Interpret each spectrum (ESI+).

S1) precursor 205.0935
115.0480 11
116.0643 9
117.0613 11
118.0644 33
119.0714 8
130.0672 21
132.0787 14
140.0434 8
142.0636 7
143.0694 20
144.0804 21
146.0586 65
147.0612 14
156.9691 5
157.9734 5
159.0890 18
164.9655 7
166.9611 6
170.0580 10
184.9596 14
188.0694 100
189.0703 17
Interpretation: Tryptophan, NC(Cc1c[nH]c2ccccc12)C(=O)O or a close isomer (C11H12N2O2, [M+H]+). Likely class: Indoles and derivatives. RT 3.1 min.
Candidates for C11H12N2O2 [M+H]+, with the chance of each: 0.45 Tryptophan, NC(Cc1c[nH]c2ccccc12)C(=O)O; 0.55 other
Peaks: m/z 188.0694 C11H10NO2+ loss of NH3; m/z 170.0580 C11H8NO+ loss of H2O + NH3; m/z 146.0586 C9H8NO+ loss of C2H5NO; m/z 144.0804 C10H10N+ loss of CH3NO2; m/z 142.0636 C10H8N+ loss of CH5NO2; m/z 132.0787 C9H10N+ loss of C2H3NO2; m/z 118.0644 C8H8N+ loss of C3H5NO2

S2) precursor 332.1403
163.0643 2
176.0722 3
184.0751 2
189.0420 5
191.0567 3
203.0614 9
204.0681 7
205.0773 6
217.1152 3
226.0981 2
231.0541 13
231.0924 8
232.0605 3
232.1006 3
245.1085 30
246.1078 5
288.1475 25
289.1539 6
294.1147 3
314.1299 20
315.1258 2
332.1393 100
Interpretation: Ion C17H19FN3O3+, likely [M+H]+ of C17H18FN3O3; structure open. RT 4.7 min.
Peaks: m/z 332.1393 C17H19FN3O3+ precursor; m/z 314.1299 C17H17FN3O2+ loss of H2O; m/z 288.1475 C16H19FN3O+ loss of CO2; m/z 231.0541 C12H8FN2O2+ loss of C5H11NO; m/z 217.1152 C13H14FN2+ loss of C4H5NO3

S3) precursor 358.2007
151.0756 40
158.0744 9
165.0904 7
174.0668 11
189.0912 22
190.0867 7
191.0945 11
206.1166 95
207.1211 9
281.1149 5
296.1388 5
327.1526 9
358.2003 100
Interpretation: Putatively Laudanosine (C21H27NO4, [M+H]+): COc1ccc(CC2c3cc(OC)c(OC)cc3CCN2C)cc1OC. RT 5.3 min.
Peaks: m/z 358.2003 C21H28NO4+ precursor; m/z 206.1166 C12H16NO2+ (*C1c2cc(OC)c(OC)cc2CCN1C); m/z 190.0867 C11H12NO2+ loss of C10H16O2; m/z 189.0912 C12H13O2+ loss of C9H15NO2; m/z 165.0904 C10H13O2+ loss of C11H15NO2; m/z 151.0756 C9H11O2+ (*Cc1ccc(OC)c(OC)c1)

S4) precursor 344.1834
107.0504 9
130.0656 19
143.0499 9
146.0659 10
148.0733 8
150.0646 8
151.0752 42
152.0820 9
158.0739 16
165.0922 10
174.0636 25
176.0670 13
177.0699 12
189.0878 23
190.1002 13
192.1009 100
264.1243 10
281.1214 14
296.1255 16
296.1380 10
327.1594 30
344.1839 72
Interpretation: [M+H]+ of C20H25NO4. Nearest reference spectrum Tetrahydropapaverine, COc1ccc(CC2NCCc3cc(OC)c(OC)cc32)cc1OC; the fit is partial, so an isomer is as likely. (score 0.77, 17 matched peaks). RT 5.3 min.
Peaks: m/z 344.1839 C20H26NO4+ precursor; m/z 327.1594 C20H23O4+ loss of NH3; m/z 192.1009 C11H14NO2+ loss of C9H12O2; m/z 165.0922 C10H13O2+ loss of C10H13NO2; m/z 151.0752 C9H11O2+ loss of C11H15NO2; m/z 143.0499 C10H7O+; m/z 107.0504 C7H7O+

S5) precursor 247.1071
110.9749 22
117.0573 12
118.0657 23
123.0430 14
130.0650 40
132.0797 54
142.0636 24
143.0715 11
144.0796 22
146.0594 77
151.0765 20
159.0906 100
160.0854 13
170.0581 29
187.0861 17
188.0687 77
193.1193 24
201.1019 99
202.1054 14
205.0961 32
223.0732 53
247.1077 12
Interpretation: C13H14N2O3, [M+H]+: N-Acetyltryptophan or an isomer (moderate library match). CC(=O)NC(Cc1c[nH]c2ccccc12)C(=O)O. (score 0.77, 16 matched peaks). RT 5.4 min.
Peaks: m/z 247.1077 C13H15N2O3+ precursor; m/z 205.0961 C11H13N2O2+ loss of C2H2O; m/z 201.1019 C12H13N2O+ loss of CH2O2; m/z 188.0687 C11H10NO2+ loss of C2H5NO; m/z 187.0861 C11H11N2O+ loss of C2H4O2; m/z 170.0581 C11H8NO+ loss of C2H7NO2; m/z 159.0906 C10H11N2+ loss of C3H4O3; m/z 146.0594 C9H8NO+ loss of C4H7NO2; m/z 144.0796 C10H10N+ loss of C3H5NO3; m/z 143.0715 C7H11O3+ loss of C6H4N2; m/z 142.0636 C10H8N+ loss of C3H7NO3; m/z 132.0797 C9H10N+ loss of C4H5NO3; m/z 130.0650 C9H8N+ loss of C4H7NO3; m/z 118.0657 C8H8N+ loss of C5H7NO3

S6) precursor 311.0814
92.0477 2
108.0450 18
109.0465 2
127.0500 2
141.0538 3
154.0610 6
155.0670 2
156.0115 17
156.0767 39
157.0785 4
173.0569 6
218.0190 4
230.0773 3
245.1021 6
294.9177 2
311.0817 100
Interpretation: Sulfadimethoxine, COc1cc(NS(=O)(=O)c2ccc(N)cc2)nc(OC)n1 or a close isomer (C12H14N4O4S, [M+H]+). RT 6.3 min.
Candidates for C12H14N4O4S [M+H]+, with the chance of each: 0.39 Sulfadimethoxine, COc1cc(NS(=O)(=O)c2ccc(N)cc2)nc(OC)n1; 0.09 sulphamoprine, COc1cc(OC)nc(NS(=O)(=O)c2ccc(N)cc2)n1; 0.05 Sulfadoxine, COc1ncnc(NS(=O)(=O)c2ccc(N)cc2)c1OC; 0.47 other
Peaks: m/z 311.0817 C12H15N4O4S+ precursor; m/z 245.1021 C12H13N4O2+ loss of H2O2S; m/z 173.0569 C6H9N2O4+ loss of C6H6N2S; m/z 156.0767 C6H10N3O2+ loss of C6H5NO2S; m/z 156.0115 C6H6NO2S+ loss of C6H9N3O2; m/z 154.0610 C6H8N3O2+ loss of C6H7NO2S; m/z 141.0538 C7H9O3+ loss of C5H6N4OS; m/z 127.0500 C5H7N2O2+ loss of C7H8N2O2S; m/z 108.0450 C6H6NO+; m/z 92.0477 C6H6N+

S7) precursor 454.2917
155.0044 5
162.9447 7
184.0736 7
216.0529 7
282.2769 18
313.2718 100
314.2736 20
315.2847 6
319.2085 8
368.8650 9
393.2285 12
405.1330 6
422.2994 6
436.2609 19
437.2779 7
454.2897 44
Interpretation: Composition C21H45NO7P+; not identified further. Likely class: Glycerophospholipids. RT 9.3 min.
Peaks: m/z 454.2897 C21H45NO7P+ precursor; m/z 313.2718 C19H37O3+ loss of C2H8NO4P; m/z 282.2769 C18H36NO+ loss of C3H9O6P

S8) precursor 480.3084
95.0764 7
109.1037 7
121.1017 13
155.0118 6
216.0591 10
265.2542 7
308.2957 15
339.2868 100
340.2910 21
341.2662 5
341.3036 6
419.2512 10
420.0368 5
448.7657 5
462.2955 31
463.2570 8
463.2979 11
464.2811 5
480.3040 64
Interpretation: Level 3: LPE 18:1 | C23H46NO7P | [M+H]+. RT 9.5 min.
Peaks: m/z 480.3040 C23H47NO7P+ precursor; m/z 464.2811 C22H43NO7P+ loss of CH4; m/z 462.2955 C23H45NO6P+ loss of H2O; m/z 419.2512 C21H40O6P+ loss of C2H7NO; m/z 341.3036 C21H41O3+ loss of C2H6NO4P; m/z 341.2662 C20H37O4+ loss of C3H10NO3P; m/z 339.2868 C21H39O3+ loss of C2H8NO4P; m/z 308.2957 C20H38NO+ loss of C3H9O6P; m/z 265.2542 C18H33O+; m/z 121.1017 C9H13+

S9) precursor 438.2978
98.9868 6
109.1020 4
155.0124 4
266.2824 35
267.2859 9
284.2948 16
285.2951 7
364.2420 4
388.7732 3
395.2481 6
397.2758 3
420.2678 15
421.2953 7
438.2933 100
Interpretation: Ion C21H45NO6P+, likely [M+H]+ of C21H44NO6P; structure open. RT 9.5 min.
Peaks: m/z 438.2933 C21H45NO6P+ precursor; m/z 284.2948 C18H38NO+ loss of C3H7O5P; m/z 266.2824 C18H36N+ loss of C3H9O6P; m/z 109.1020 C8H13+

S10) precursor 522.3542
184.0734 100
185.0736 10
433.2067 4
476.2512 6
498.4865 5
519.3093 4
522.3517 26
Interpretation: Composition C26H53NO7P+; not identified further. RT 9.5 min.

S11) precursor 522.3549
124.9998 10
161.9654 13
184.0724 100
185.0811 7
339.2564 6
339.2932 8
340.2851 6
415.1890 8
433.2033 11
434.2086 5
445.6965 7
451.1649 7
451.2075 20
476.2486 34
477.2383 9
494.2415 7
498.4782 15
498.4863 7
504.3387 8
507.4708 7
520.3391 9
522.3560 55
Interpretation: Composition C26H53NO7P+; not identified further. Likely class: Glycerophospholipids. RT 9.5 min.
Peaks: m/z 522.3560 C26H53NO7P+ precursor; m/z 504.3387 C26H51NO6P+ loss of H2O; m/z 340.2851 C20H38NO3+ loss of C6H15O4P; m/z 185.0811 C9H13O4+; m/z 124.9998 C2H6O4P+

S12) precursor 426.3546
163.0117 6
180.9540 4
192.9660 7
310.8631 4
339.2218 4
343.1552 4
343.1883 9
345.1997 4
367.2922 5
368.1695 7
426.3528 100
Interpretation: Unknown. RT 9.7 min.

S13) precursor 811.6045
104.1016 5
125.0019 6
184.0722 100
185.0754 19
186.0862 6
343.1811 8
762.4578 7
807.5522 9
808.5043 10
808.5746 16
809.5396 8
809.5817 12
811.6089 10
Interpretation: No confident match or formula. RT 10.0 min.

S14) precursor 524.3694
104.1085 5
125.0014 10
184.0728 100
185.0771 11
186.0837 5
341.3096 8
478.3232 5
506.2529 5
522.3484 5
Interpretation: Composition C26H55NO7P+; not identified further. Likely class: Glycerophospholipids. RT 10.2 min.
Peaks: m/z 478.3232 C24H49NO6P+ loss of C2H6O; m/z 104.1085 C5H14NO+

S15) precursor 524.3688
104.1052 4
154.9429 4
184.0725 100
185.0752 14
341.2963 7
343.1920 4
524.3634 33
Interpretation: Composition C26H55NO7P+; not identified further. Likely class: Glycerophospholipids. RT 10.2 min.
Peaks: m/z 104.1052 C5H14NO+

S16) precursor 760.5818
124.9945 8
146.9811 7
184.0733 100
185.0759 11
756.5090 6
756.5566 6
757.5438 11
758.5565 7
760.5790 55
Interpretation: Ion C42H83NO8P+, likely [M+H]+ of C42H82NO8P; structure open. RT 10.3 min.

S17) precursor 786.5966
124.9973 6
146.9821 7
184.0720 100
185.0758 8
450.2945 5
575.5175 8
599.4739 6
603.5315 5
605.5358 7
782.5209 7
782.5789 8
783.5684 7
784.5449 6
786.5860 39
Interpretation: Composition C44H85NO8P+; not identified further. Likely class: Glycerophospholipids. RT 10.3 min.
Peaks: m/z 450.2945 C22H45NO6P+; m/z 146.9821 C4H4O4P+

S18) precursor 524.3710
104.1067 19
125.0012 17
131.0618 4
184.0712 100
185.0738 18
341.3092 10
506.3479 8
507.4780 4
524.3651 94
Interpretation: Lipid: LPC 18:0 (C26H54NO7P, [M+H]+). RT 10.5 min.
Peaks: m/z 524.3651 C26H55NO7P+ precursor; m/z 125.0012 C2H6O4P+; m/z 104.1067 C5H14NO+

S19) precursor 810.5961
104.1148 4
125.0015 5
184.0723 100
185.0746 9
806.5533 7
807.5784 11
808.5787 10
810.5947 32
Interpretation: Ion C46H85NO8P+, likely [M+H]+ of C46H84NO8P; structure open. RT 10.5 min.

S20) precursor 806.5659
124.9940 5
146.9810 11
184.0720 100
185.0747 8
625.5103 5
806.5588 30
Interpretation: Ion C46H81NO8P+, likely [M+H]+ of C46H80NO8P; structure open. RT 10.7 min.

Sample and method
Organism listed for the study: Mus musculus
MS platform: maXis 4G
Material: lung tissue
Clinical group: diseased lung
Project: Subset of metabolome from diseased human lung for protocol example
